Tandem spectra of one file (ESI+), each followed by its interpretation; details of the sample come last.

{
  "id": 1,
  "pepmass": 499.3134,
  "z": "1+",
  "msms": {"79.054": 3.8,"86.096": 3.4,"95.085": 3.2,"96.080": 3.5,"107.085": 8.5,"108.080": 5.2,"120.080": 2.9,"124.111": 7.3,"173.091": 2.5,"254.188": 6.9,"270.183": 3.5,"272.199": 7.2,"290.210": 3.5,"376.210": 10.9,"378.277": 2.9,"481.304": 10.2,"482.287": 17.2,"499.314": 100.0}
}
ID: The ion is C29H43N2O5+. Confidence 0.99. Eluted at 3.8 min.
Fragment ions: 79.054 C6H7+ | 86.096 C5H12N+ | 95.085 C7H11+ | 96.080 C6H10N+ | 107.085 C8H11+ | 108.080 C7H10N+ | 120.080 C8H10N+ | 124.111 C8H14N+ | 173.091 C7H13N2O3+ | 254.188 C18H24N+ | 270.183 C18H24NO+ | 272.199 C18H26NO+ | 290.210 C18H28NO2+ | 376.210 C21H30NO5+ | 378.277 C26H36NO+ | 481.304 C29H41N2O4+ (H2O lost) | 482.287 C29H40NO5+ (NH3 lost) | 499.314 C29H43N2O5+ precursor

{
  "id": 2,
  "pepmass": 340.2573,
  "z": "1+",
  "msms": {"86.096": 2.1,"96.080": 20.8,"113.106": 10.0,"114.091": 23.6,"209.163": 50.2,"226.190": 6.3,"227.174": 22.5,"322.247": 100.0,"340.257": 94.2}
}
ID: The ion is C18H34N3O3+. Likely class: Lactams. Confidence 0.99. Eluted at 3.5 min.
Fragment ions: 96.080 C6H10N+ | 113.106 C6H13N2+ | 114.091 C6H12NO+ | 209.163 C12H21N2O+ | 226.190 C12H24N3O+ | 227.174 C12H23N2O2+ | 322.247 C18H32N3O2+ (H2O lost) | 340.257 C18H34N3O3+ precursor

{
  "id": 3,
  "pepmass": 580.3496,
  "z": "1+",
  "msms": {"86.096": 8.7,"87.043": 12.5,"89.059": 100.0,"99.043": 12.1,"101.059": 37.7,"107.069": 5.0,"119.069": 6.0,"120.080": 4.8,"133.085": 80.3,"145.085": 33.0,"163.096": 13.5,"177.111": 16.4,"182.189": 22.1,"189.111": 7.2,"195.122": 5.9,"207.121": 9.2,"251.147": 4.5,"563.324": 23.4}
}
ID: The ion is C24H54NO14+. Confidence 0.99. Eluted at 3.7 min.
Fragment ions: 87.043 C4H7O2+ | 89.059 C4H9O2+ | 99.043 C5H7O2+ | 101.059 C5H9O2+ | 107.069 C4H11O3+ | 119.069 C5H11O3+ | 133.085 C6H13O3+ | 145.085 C7H13O3+ | 163.096 C7H15O4+ | 177.111 C8H17O4+ | 182.189 C12H24N+ | 189.111 C9H17O4+ | 195.122 C8H19O5+ | 207.121 C9H19O5+ | 251.147 C11H23O6+ | 563.324 C24H51O14+ (NH3 lost)

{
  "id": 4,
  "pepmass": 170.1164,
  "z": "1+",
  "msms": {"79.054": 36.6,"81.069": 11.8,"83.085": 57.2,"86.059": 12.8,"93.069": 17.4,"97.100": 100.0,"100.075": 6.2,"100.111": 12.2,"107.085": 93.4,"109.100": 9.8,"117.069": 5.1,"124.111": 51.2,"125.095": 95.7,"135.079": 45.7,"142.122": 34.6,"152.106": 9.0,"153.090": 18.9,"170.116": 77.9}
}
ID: The ion is C9H16NO2+. Confidence 1.00. Eluted at 3.8 min.
Fragment ions: 79.054 C6H7+ (C3H9NO2 lost) | 81.069 C6H9+ (C3H7NO2 lost) | 83.085 C6H11+ (C3H5NO2 lost) | 86.059 C4H8NO+ (C5H8O lost) | 93.069 C7H9+ (C2H7NO2 lost) | 97.100 C7H13+ (C2H3NO2 lost) | 100.075 C5H10NO+ (C4H6O lost) | 100.111 C6H14N+ (C3H2O2 lost) | 107.085 C8H11+ (CH5NO2 lost) | 109.100 C8H13+ (CH3NO2 lost) | 117.069 C9H9+ (2 H2O + NH3 lost) | 124.111 C8H14N+ (CH2O2 lost) | 125.095 C8H13O+ (CH3NO lost) | 135.079 C9H11O+ (H2O + NH3 lost) | 142.122 C8H16NO+ (CO lost) | 152.106 C9H14NO+ (H2O lost) | 153.090 C9H13O2+ (NH3 lost) | 170.116 C9H16NO2+ precursor

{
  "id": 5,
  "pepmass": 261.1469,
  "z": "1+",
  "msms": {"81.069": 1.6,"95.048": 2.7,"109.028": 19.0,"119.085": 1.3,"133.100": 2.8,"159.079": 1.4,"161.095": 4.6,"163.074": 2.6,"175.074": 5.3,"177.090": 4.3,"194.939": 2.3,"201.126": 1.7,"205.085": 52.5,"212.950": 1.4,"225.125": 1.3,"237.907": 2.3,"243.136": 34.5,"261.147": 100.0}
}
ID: The ion is C16H21O3+. Confidence 1.00. Eluted at 3.5 min.
Fragment ions: 95.048 C6H7O+ | 109.028 C6H5O2+ | 133.100 C10H13+ | 161.095 C11H13O+ | 163.074 C10H11O2+ (C6H10O lost) | 175.074 C11H11O2+ (C5H10O lost) | 177.090 C11H13O2+ (C5H8O lost) | 205.085 C12H13O3+ (C4H8 lost) | 243.136 C16H19O2+ (H2O lost) | 261.147 C16H21O3+ precursor

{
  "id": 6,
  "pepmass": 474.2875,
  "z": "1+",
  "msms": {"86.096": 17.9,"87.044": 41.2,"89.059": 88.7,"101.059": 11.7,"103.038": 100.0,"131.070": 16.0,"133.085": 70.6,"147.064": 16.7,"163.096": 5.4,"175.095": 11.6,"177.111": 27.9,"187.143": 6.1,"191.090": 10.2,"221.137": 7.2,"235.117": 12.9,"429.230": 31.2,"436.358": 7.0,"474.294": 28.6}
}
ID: Likely formula C20H40O11 ([M+NH4]+, ion C20H44NO11+). Confidence 0.96. Eluted at 3.8 min.
Ranked candidates for C20H40O11 [M+NH4]+: CCOC(=O)COCCOCCOCCOCCOCCOCCOCCOCCO (in silico) (19%) | not listed (81%)
Fragment ions: 87.044 C4H7O2+ | 89.059 C4H9O2+ | 101.059 C5H9O2+ | 103.038 C4H7O3+ | 131.070 C6H11O3+ | 133.085 C6H13O3+ | 147.064 C6H11O4+ | 163.096 C7H15O4+ | 175.095 C8H15O4+ | 177.111 C8H17O4+ | 191.090 C8H15O5+ | 221.137 C10H21O5+ | 235.117 C10H19O6+ | 429.230 C18H37O11+ (C2H7N lost)

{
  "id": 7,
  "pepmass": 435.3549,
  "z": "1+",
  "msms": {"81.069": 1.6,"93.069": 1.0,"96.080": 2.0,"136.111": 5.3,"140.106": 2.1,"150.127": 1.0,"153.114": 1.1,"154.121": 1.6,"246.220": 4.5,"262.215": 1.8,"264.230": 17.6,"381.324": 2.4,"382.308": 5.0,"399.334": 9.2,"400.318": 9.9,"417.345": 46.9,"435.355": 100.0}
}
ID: Likely formula C26H46N2O3 ([M+H]+, ion C26H47N2O3+). Confidence 0.87. Eluted at 3.7 min.
Ranked candidates for C26H46N2O3 [M+H]+: NCCC1CC(O)CCC1C=CC1CC(O)CC(C=CC2CCC(O)CC2CCN)C1 (16%) | OC12CCCCC3CCN4CCCC(CCCCCCC5CCN(CCC1)C2O5)C4O3 (in silico) (3%) | not listed (81%)
Fragment ions: 96.080 C6H10N+ | 136.111 C9H14N+ | 140.106 C8H14NO+ | 246.220 C17H28N+ | 264.230 C17H30NO+ | 381.324 C26H41N2+ (3 H2O lost) | 382.308 C26H40NO+ (2 H2O + NH3 lost) | 399.334 C26H43N2O+ (2 H2O lost) | 400.318 C26H42NO2+ (H2O + NH3 lost) | 417.345 C26H45N2O2+ (H2O lost) | 435.355 C26H47N2O3+ precursor

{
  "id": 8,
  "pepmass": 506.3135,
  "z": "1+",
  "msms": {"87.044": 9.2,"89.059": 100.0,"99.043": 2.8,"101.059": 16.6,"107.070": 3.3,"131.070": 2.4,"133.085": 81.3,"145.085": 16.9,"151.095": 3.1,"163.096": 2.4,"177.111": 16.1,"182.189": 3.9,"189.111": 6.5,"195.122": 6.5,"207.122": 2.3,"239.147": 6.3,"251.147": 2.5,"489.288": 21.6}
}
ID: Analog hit: undecaethylene glycol | OCCOCCOCCOCCOCCOCCOCCOCCOCCOCCOCCO | [M+NH4]+ | delta -14.0157 | -CH2. 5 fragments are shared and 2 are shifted. Ion C21H48NO12+, neutral C21H44O12. The formula is firmer than the structure. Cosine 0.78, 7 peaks. Eluted at 3.7 min.
Fragment ions: 87.044 C4H7O2+ | 89.059 C4H9O2+ | 131.070 C6H11O3+ | 133.085 C6H13O3+ | 163.096 C7H15O4+ | 177.111 C8H17O4+ | 207.122 C9H19O5+ | 489.288 C21H45O12+ (NH3 lost)

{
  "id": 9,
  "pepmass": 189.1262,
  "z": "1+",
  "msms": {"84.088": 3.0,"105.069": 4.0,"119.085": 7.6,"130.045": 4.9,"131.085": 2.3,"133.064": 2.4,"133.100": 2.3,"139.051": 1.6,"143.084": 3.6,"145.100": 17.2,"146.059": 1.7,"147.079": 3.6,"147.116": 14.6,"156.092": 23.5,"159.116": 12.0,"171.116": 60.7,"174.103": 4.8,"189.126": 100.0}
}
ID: The ion is C13H17O+. Confidence 1.00. Eluted at 4.0 min.
Fragment ions: 105.069 C8H9+ (C5H8O lost) | 119.085 C9H11+ (C4H6O lost) | 133.064 C9H9O+ (C4H8 lost) | 143.084 C11H11+ (C2H6O lost) | 145.100 C11H13+ (C2H4O lost) | 147.079 C10H11O+ (C3H6 lost) | 147.116 C11H15+ (C2H2O lost) | 156.092 C12H12+• | 159.116 C12H15+ (CH2O lost) | 171.116 C13H15+ (H2O lost) | 189.126 C13H17O+ precursor

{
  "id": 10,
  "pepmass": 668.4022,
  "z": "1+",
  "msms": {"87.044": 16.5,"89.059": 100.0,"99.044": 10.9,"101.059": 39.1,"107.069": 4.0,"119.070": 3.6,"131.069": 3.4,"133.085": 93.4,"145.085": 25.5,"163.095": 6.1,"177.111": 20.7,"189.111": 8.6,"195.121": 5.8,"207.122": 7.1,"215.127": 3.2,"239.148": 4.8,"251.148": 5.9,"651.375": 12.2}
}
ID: Likely formula C28H58O16 ([M+NH4]+, ion C28H62NO16+). Confidence 0.96. Eluted at 4.0 min.
Fragment ions: 87.044 C4H7O2+ | 89.059 C4H9O2+ | 99.044 C5H7O2+ | 101.059 C5H9O2+ | 133.085 C6H13O3+ | 145.085 C7H13O3+ | 163.095 C7H15O4+ | 177.111 C8H17O4+ | 189.111 C9H17O4+ | 195.121 C8H19O5+ | 207.122 C9H19O5+ | 239.148 C10H23O6+ | 251.148 C11H23O6+ | 651.375 C28H59O16+ (NH3 lost)

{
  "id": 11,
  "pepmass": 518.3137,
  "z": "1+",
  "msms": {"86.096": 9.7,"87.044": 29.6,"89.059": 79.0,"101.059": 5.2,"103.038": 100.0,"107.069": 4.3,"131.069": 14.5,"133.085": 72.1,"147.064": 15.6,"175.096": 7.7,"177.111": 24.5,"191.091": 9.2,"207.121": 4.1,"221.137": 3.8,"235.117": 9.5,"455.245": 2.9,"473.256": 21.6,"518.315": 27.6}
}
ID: Likely formula C22H44O12 ([M+NH4]+, ion C22H48NO12+). Likely class: Carboxylic acids and derivatives. Confidence 0.93. Eluted at 4.0 min.
Ranked candidates for C22H44O12 [M+NH4]+: CCOC(=O)COCCOCCOCCOCCOCCOCCOCCOCCOCCO (in silico) (20%) | COC(=O)CCOCCOCCOCCOCCOCCOCCOCCOCCOCCO (3%) | not listed (77%)
Fragment ions: 87.044 C4H7O2+ | 89.059 C4H9O2+ | 101.059 C5H9O2+ | 103.038 C4H7O3+ | 107.069 C4H11O3+ | 131.069 C6H11O3+ | 133.085 C6H13O3+ | 147.064 C6H11O4+ | 175.096 C8H15O4+ | 177.111 C8H17O4+ | 191.091 C8H15O5+ | 207.121 C9H19O5+ | 235.117 C10H19O6+ | 473.256 C20H41O12+ (C2H7N lost) | 518.315 C22H48NO12+ precursor

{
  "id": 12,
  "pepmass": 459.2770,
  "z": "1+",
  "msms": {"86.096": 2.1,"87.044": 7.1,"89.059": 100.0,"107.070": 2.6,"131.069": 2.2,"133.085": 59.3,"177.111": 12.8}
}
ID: [M+H]+ of C20H42O11: decaethylene glycol, OCCOCCOCCOCCOCCOCCOCCOCCOCCOCCO. Likely class: Organooxygen compounds. Confidence 0.92. Eluted at 3.9 min.
Ranked candidates for C20H42O11 [M+H]+: decaethylene glycol, OCCOCCOCCOCCOCCOCCOCCOCCOCCOCCO (92%) | not listed (8%)
Fragment ions: 87.044 C4H7O2+ | 89.059 C4H9O2+ | 133.085 C6H13O3+ | 177.111 C8H17O4+

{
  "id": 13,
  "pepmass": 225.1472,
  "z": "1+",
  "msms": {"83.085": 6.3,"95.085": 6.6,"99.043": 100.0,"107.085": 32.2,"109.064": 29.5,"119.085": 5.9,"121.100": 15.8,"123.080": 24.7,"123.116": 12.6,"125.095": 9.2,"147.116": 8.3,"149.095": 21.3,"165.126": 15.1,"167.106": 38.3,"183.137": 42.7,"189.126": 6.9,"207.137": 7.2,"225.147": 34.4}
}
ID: The ion is C13H21O3+. Confidence 1.00. Eluted at 3.5 min.
Fragment ions: 83.085 C6H11+ | 95.085 C7H11+ | 99.043 C5H7O2+ | 107.085 C8H11+ | 109.064 C7H9O+ | 119.085 C9H11+ | 121.100 C9H13+ | 123.080 C8H11O+ | 123.116 C9H15+ | 125.095 C8H13O+ | 147.116 C11H15+ (C2H6O3 lost) | 149.095 C10H13O+ (C3H8O2 lost) | 165.126 C11H17O+ (C2H4O2 lost) | 167.106 C10H15O2+ (C3H6O lost) | 183.137 C11H19O2+ (C2H2O lost) | 189.126 C13H17O+ (2 H2O lost) | 207.137 C13H19O2+ (H2O lost) | 225.147 C13H21O3+ precursor

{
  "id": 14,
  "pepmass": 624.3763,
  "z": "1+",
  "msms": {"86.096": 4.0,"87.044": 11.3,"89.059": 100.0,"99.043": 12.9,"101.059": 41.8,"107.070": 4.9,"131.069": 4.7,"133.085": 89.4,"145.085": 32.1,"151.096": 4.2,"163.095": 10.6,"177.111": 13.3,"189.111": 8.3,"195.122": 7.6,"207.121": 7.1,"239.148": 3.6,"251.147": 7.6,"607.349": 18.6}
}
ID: Likely formula C26H54O15 ([M+NH4]+, ion C26H58NO15+). Confidence 0.96. Eluted at 3.8 min.
Fragment ions: 87.044 C4H7O2+ | 89.059 C4H9O2+ | 99.043 C5H7O2+ | 101.059 C5H9O2+ | 107.070 C4H11O3+ | 131.069 C6H11O3+ | 133.085 C6H13O3+ | 145.085 C7H13O3+ | 151.096 C6H15O4+ | 163.095 C7H15O4+ | 177.111 C8H17O4+ | 189.111 C9H17O4+ | 195.122 C8H19O5+ | 207.121 C9H19O5+ | 251.147 C11H23O6+ | 607.349 C26H55O15+ (NH3 lost)

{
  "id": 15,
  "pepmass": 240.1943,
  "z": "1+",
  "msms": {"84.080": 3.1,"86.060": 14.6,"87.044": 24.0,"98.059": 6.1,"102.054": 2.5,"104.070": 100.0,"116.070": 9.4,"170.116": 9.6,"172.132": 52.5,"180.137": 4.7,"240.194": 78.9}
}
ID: Likely formula C14H25NO2 ([M+H]+, ion C14H26NO2+). Confidence 0.92. Eluted at 3.9 min.
Ranked candidates for C14H25NO2 [M+H]+: CC(C)=CCN(CC=C(C)C)CCCC(=O)O (in silico) (11%) | not listed (89%)
Fragment ions: 86.060 C4H8NO+ | 87.044 C4H7O2+ | 98.059 C5H8NO+ | 104.070 C4H10NO2+ | 116.070 C5H10NO2+ | 170.116 C9H16NO2+ (C5H10 lost) | 172.132 C9H18NO2+ (C5H8 lost) | 180.137 C11H18NO+ (C3H8O lost) | 240.194 C14H26NO2+ precursor

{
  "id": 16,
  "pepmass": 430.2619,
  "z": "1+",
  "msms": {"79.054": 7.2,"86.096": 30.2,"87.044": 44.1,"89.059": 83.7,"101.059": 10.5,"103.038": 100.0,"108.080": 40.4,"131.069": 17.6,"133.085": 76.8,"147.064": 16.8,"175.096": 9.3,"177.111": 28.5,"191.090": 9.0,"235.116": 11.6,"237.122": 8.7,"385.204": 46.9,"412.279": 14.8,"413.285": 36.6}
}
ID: The ion is C18H40NO10+. Confidence 0.97. Eluted at 3.5 min.
Fragment ions: 79.054 C6H7+ | 87.044 C4H7O2+ | 89.059 C4H9O2+ | 101.059 C5H9O2+ | 103.038 C4H7O3+ | 131.069 C6H11O3+ | 133.085 C6H13O3+ | 147.064 C6H11O4+ | 175.096 C8H15O4+ | 177.111 C8H17O4+ | 191.090 C8H15O5+ | 235.116 C10H19O6+ | 385.204 C16H33O10+ (C2H7N lost)

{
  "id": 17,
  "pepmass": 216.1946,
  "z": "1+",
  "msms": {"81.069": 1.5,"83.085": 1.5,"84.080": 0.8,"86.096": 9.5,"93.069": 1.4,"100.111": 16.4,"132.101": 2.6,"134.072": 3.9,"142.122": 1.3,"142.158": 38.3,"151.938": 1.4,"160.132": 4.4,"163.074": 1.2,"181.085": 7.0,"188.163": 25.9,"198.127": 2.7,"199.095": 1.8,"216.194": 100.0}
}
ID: The ion is C12H26NO2+. Likely class: Carboxylic acids and derivatives. Confidence 0.99. Eluted at 3.6 min.
Fragment ions: 86.096 C5H12N+ | 100.111 C6H14N+ | 132.101 C6H14NO2+ (C6H12 lost) | 142.158 C9H20N+ (C3H6O2 lost) | 160.132 C8H18NO2+ (C4H8 lost) | 188.163 C10H22NO2+ (C2H4 lost) | 216.194 C12H26NO2+ precursor

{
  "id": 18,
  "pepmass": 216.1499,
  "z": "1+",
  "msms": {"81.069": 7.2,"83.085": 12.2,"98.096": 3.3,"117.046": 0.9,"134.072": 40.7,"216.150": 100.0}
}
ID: Likely formula C12H22ClN ([M+H]+, ion C12H23ClN+). Confidence 0.99. Eluted at 3.9 min.
Ranked candidates for C12H22ClN [M+H]+: 2-chloro-N-cyclohexylcyclohexan-1-amine, ClC1CCCCC1NC1CCCCC1 (36%) | 4-chloro-N-cyclohexylcyclohexan-1-amine, ClC1CCC(NC2CCCCC2)CC1 (6%) | N-[(3-chlorocyclopentyl)methyl]cyclohexanamine, ClC1CCC(CNC2CCCCC2)C1 (5%) | N-[(2-chlorocyclopentyl)methyl]cyclohexanamine, ClC1CCCC1CNC1CCCCC1 (4%) | not listed (49%)
Fragment ions: 81.069 C6H9+ | 83.085 C6H11+ | 98.096 C6H12N+ | 134.072 C6H13ClN+ (C6H10 lost) | 216.150 C12H23ClN+ precursor

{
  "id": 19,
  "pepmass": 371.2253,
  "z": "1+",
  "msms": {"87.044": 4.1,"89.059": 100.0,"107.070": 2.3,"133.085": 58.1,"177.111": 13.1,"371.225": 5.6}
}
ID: [M+H]+ of C16H34O9: Octaethylene glycol, OCCOCCOCCOCCOCCOCCOCCOCCO. Likely class: Organooxygen compounds. Confidence 0.92. Eluted at 3.4 min.
Ranked candidates for C16H34O9 [M+H]+: Octaethylene glycol, OCCOCCOCCOCCOCCOCCOCCOCCO (92%) | not listed (8%)
Fragment ions: 87.044 C4H7O2+ | 89.059 C4H9O2+ | 133.085 C6H13O3+ | 177.111 C8H17O4+ | 371.225 C16H35O9+ precursor

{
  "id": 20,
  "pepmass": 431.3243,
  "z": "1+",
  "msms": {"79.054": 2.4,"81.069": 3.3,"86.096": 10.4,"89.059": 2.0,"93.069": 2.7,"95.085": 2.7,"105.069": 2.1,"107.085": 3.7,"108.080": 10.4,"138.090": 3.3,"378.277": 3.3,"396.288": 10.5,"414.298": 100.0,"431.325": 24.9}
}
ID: The ion is C26H43N2O3+. Confidence 0.99. Eluted at 3.6 min.
Fragment ions: 86.096 C5H12N+ | 108.080 C7H10N+ | 396.288 C26H38NO2+ (H2O + NH3 lost) | 414.298 C26H40NO3+ (NH3 lost) | 431.325 C26H43N2O3+ precursor

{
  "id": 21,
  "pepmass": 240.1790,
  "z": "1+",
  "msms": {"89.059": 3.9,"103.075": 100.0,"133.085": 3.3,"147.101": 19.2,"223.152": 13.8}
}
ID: [M+NH4]+ of C10H22O5: Tetraglyme, COCCOCCOCCOCCOC. Likely class: Organooxygen compounds. Confidence 0.97. Eluted at 3.5 min.
Ranked candidates for C10H22O5 [M+NH4]+: Tetraglyme, COCCOCCOCCOCCOC (97%) | not listed (3%)
Fragment ions: 103.075 C5H11O2+ | 147.101 C7H15O3+ (C3H11NO2 lost) | 223.152 C10H23O5+ (NH3 lost)

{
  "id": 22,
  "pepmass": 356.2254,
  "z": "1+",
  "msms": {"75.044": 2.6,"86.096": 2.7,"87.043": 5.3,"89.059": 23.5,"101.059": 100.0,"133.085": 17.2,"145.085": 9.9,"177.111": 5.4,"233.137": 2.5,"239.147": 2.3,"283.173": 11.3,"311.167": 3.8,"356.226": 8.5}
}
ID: Likely formula C15H30O8 ([M+NH4]+, ion C15H34NO8+). Likely class: Organooxygen compounds. Confidence 0.98. Eluted at 3.4 min.
Ranked candidates for C15H30O8 [M+NH4]+: OCCOCCOCCOCCOCCOCCOCC1CO1 (12%) | O=CCCOCCOCCOCCOCCOCCOCCO (in silico) (6%) | CC(=O)COCCOCCOCCOCCOCCOCCO (in silico) (4%) | not listed (78%)
Fragment ions: 87.043 C4H7O2+ | 89.059 C4H9O2+ | 101.059 C5H9O2+ | 133.085 C6H13O3+ | 145.085 C7H13O3+ | 177.111 C8H17O4+ | 283.173 C12H27O7+ (C3H7NO lost) | 356.226 C15H34NO8+ precursor

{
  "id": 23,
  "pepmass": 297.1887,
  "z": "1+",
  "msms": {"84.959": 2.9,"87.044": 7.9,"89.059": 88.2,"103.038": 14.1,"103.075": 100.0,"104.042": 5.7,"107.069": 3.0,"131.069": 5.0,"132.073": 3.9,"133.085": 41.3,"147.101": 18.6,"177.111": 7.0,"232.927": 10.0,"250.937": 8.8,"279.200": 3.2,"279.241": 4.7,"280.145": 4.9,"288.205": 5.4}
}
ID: Likely formula C13H28O7 ([M+H]+, ion C13H29O7+). Confidence 0.94. Eluted at 3.4 min.
Ranked candidates for C13H28O7 [M+H]+: hexaethylene glycol monomethyl ether, COCCOCCOCCOCCOCCOCCO (46%) | not listed (54%)
Fragment ions: 87.044 C4H7O2+ | 89.059 C4H9O2+ | 103.038 C4H7O3+ | 103.075 C5H11O2+ | 131.069 C6H11O3+ | 133.085 C6H13O3+ | 147.101 C7H15O3+ | 177.111 C8H17O4+

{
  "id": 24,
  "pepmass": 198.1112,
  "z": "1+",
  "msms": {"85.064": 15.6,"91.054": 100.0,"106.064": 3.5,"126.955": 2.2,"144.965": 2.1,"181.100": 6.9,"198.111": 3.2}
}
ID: The ion is C10H16NO3+. Confidence 0.94. Eluted at 3.6 min.
Fragment ions: 85.064 C5H9O+ | 91.054 C7H7+ | 198.111 C10H16NO3+ precursor

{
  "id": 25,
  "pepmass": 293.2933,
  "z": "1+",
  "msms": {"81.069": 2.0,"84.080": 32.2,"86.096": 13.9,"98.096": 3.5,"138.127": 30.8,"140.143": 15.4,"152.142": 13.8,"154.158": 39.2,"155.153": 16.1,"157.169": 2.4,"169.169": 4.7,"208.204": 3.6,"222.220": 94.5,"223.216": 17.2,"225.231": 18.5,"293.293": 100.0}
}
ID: The ion is C19H37N2+. Confidence 1.00. Eluted at 3.6 min.
Fragment ions: 84.080 C5H10N+ | 86.096 C5H12N+ | 138.127 C9H16N+ | 140.143 C9H18N+ | 152.142 C10H18N+ | 154.158 C10H20N+ | 155.153 C9H19N2+ | 169.169 C10H21N2+ | 222.220 C15H28N+ (C4H9N lost) | 223.216 C14H27N2+ (C5H10 lost) | 225.231 C14H29N2+ (C5H8 lost) | 293.293 C19H37N2+ precursor

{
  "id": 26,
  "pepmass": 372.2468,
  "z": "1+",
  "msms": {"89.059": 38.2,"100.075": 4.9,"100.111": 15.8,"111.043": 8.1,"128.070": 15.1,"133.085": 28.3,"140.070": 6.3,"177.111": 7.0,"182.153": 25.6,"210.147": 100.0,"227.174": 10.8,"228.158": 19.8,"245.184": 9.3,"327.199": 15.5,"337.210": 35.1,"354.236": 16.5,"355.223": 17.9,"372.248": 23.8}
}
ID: Likely formula C18H33N3O5 ([M+H]+, ion C18H34N3O5+). Likely class: Fatty Acyls. Confidence 0.78. Eluted at 3.8 min.
Ranked candidates for C18H33N3O5 [M+H]+: NC(=O)CCCCC(=O)NCCCCCCNC(=O)CCCCC(=O)O (in silico) (12%) | not listed (88%)
Fragment ions: 100.075 C5H10NO+ | 100.111 C6H14N+ | 111.043 C6H7O2+ | 128.070 C6H10NO2+ | 140.070 C7H10NO2+ | 182.153 C11H20NO+ | 210.147 C12H20NO2+ | 227.174 C12H23N2O2+ | 228.158 C12H22NO3+ | 245.184 C12H25N2O3+ | 337.210 C18H29N2O4+ (H2O + NH3 lost) | 354.236 C18H32N3O4+ (H2O lost) | 372.248 C18H34N3O5+ precursor

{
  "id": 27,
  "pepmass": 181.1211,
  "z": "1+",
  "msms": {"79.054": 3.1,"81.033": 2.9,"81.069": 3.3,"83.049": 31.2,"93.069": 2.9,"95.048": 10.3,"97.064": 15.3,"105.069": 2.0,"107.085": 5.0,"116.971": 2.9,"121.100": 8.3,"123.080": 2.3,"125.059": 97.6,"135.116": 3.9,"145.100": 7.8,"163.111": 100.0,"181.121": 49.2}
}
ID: Likely formula C11H16O2 ([M+H]+, ion C11H17O2+). Confidence 0.96. Eluted at 4.0 min.
Ranked candidates for C11H16O2 [M+H]+: 3-methyl-1-(7-oxabicyclo[2.2.1]heptan-2-yl)but-2-en-1-one, CC(C)=CC(=O)C1CC2CCC1O2 (10%) | 2,2-dimethyl-5,6,7,8-tetrahydro-3H-chromen-4-one, CC1(C)CC(=O)C2=C(CCCC2)O1 (6%) | CC(C)=CC(=O)CC1CCCC1=O (in silico) (3%) | not listed (81%)
Fragment ions: 83.049 C5H7O+ (C6H10O lost) | 95.048 C6H7O+ (C5H10O lost) | 97.064 C6H9O+ (C5H8O lost) | 107.085 C8H11+ (C3H6O2 lost) | 121.100 C9H13+ (C2H4O2 lost) | 125.059 C7H9O2+ (C4H8 lost) | 145.100 C11H13+ (2 H2O lost) | 163.111 C11H15O+ (H2O lost) | 181.121 C11H17O2+ precursor

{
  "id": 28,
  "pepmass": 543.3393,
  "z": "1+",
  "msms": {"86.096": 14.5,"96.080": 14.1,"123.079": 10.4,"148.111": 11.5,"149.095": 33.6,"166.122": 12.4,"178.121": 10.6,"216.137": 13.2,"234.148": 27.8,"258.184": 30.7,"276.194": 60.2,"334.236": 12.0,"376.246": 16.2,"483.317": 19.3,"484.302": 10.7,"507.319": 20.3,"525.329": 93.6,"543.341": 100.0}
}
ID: The ion is C31H47N2O6+. Confidence 0.99. Eluted at 3.4 min.
Fragment ions: 86.096 C5H12N+ | 96.080 C6H10N+ | 123.079 C8H11O+ | 148.111 C10H14N+ | 149.095 C10H13O+ | 166.122 C10H16NO+ | 178.121 C11H16NO+ | 216.137 C14H18NO+ | 234.148 C14H20NO2+ | 258.184 C17H24NO+ | 276.194 C17H26NO2+ | 334.236 C20H32NO3+ | 376.246 C22H34NO4+ | 483.317 C29H43N2O4+ (C2H4O2 lost) | 484.302 C29H42NO5+ (C2H5NO lost) | 507.319 C31H43N2O4+ (2 H2O lost) | 525.329 C31H45N2O5+ (H2O lost) | 543.341 C31H47N2O6+ precursor

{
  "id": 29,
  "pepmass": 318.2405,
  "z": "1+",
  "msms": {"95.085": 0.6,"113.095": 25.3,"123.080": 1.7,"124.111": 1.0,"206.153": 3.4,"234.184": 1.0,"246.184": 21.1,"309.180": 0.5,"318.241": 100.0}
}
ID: Likely formula C20H31NO2 ([M+H]+, ion C20H32NO2+). Confidence 0.81. Eluted at 3.9 min.
Fragment ions: 113.095 C7H13O+ | 123.080 C8H11O+ | 124.111 C8H14N+ | 206.153 C13H20NO+ | 246.184 C16H24NO+ (C4H8O lost) | 318.241 C20H32NO2+ precursor

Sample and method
Source given for the study: environmental samples
Instrument: Q Exactive
Preparation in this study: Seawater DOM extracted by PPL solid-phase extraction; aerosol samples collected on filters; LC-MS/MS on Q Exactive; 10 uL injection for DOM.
Time: time point A
Material: sea spray aerosol
Setting: BEAST 2018 mesocosm experiment
Bloom: 2
Title: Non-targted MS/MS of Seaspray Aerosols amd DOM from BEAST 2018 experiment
